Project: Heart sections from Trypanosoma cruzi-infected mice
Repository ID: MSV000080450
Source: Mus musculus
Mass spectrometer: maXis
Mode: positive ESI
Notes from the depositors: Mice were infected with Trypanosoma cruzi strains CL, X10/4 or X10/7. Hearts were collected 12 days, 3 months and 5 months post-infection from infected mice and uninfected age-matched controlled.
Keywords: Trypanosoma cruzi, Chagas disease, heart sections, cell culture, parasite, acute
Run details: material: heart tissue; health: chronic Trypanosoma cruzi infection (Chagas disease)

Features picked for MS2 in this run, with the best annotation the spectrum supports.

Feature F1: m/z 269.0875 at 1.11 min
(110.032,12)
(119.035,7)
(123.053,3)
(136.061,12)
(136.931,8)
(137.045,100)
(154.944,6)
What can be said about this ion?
C10H13N4O5+; most likely C10H12N4O5 as [M+H]+. No structure assigned. Likely class: Purine nucleosides. (p = 0.99).
Candidates for C10H12N4O5 [M+H]+, with the chance of each: 0.26 Allopurinol riboside, OCC1OC(n2ncc3c(O)ncnc32)C(O)C1O; 0.14 Inosine, O=c1nc[nH]c2c1ncn2C1OC(CO)C(O)C1O; 0.60 not listed
Fragment ions: 137.045: C5H5N4O+ loss of C5H8O4; 136.061: C4H10NO4+ loss of C6H3N3O

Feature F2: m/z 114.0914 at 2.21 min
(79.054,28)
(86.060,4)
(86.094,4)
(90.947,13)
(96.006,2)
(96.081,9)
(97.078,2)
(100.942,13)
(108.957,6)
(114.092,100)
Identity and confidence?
Ion formula C6H12NO+; adduct and structure open. (p = 0.98).
Candidates for C6H13NO2 [M+H-H2O]+, with the chance of each: 0.18 Aminocaproic acid, NCCCCCC(=O)O; 0.06 Leucine, CC(C)CC(N)C(=O)O; 0.76 not listed
Fragment ions: 114.092: precursor; 96.081: C6H10N+ loss of H2O; 86.060: C4H8NO+ loss of C2H4; 79.054: C6H7+ loss of H2O + NH3

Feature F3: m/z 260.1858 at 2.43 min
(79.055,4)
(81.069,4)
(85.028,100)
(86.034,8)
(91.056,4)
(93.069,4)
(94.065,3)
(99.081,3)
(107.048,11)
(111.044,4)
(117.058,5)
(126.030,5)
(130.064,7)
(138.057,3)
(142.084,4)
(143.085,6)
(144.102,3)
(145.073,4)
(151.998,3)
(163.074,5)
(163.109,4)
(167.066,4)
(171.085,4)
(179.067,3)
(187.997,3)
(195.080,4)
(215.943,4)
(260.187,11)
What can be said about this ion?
Ion formula C13H26NO4+; adduct and structure open. Likely class: Fatty Acyls. (p = 0.96).
Fragment ions: 260.187: precursor; 143.085: C11H11+ loss of C2H15NO4; 130.064: C9H8N+ loss of C4H18O4; 107.048: C7H7O+ loss of C6H19NO3; 85.028: C4H5O2+ loss of C9H21NO2; 81.069: C6H9+ loss of C7H17NO4; 79.055: C6H7+ loss of C7H19NO4

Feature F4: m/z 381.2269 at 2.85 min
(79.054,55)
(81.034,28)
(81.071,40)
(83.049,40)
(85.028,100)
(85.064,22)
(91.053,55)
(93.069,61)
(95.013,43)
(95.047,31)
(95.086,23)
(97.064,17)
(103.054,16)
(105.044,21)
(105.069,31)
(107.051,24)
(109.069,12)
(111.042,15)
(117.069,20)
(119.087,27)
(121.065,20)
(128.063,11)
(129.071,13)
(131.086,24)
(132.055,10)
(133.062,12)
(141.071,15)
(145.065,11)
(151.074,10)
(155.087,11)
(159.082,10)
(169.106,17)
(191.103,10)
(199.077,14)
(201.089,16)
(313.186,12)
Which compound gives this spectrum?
Tentative composition C21H33O6+. (p = 0.85).
Fragment ions: 201.089: C13H13O2+ loss of C8H20O4; 199.077: C13H11O2+ loss of C8H22O4; 155.087: C12H11+; 151.074: C9H11O2+; 145.065: C10H9O+; 141.071: C11H9+; 131.086: C10H11+; 129.071: C10H9+; 121.065: C8H9O+; 119.087: C9H11+; 117.069: C9H9+; 111.042: C6H7O2+; 105.069: C8H9+; 103.054: C8H7+; 97.064: C6H9O+; 95.086: C7H11+; 95.013: C5H3O2+; 93.069: C7H9+; 91.053: C7H7+; 85.064: C5H9O+; 85.028: C4H5O2+; 83.049: C5H7O+; 81.071: C6H9+; 81.034: C5H5O+; 79.054: C6H7+

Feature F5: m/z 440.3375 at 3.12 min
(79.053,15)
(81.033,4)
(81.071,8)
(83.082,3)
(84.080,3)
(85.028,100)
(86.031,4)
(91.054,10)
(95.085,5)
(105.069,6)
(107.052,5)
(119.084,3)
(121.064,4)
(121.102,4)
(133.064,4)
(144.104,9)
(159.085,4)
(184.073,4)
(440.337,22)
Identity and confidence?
Ion formula C25H46NO5+; adduct and structure open. (p = 0.97).
Fragment ions: 440.337: precursor; 121.064: C8H9O+; 105.069: C8H9+; 95.085: C7H11+; 91.054: C7H7+; 85.028: C4H5O2+; 81.071: C6H9+; 79.053: C6H7+

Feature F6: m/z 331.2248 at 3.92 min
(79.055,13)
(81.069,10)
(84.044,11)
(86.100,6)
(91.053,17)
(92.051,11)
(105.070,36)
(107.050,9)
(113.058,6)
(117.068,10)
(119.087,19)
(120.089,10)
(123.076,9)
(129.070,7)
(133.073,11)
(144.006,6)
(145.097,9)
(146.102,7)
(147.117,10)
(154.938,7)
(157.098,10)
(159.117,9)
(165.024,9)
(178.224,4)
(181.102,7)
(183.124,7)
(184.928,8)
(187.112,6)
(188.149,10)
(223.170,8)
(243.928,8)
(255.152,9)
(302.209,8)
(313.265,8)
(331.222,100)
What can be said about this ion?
Ion formula C19H32NaO3+; adduct and structure open. Another ion of the same compound would help confirm this. (p = 0.93).
Fragment ions: 331.222: precursor; 223.170: C14H23O2+ loss of C5H9NaO; 159.117: C12H15+ loss of C7H17NaO3; 147.117: C11H15+ loss of C8H17NaO3; 129.070: C10H9+; 119.087: C9H11+; 107.050: C7H7O+; 105.070: C8H9+; 81.069: C6H9+; 79.055: C6H7+
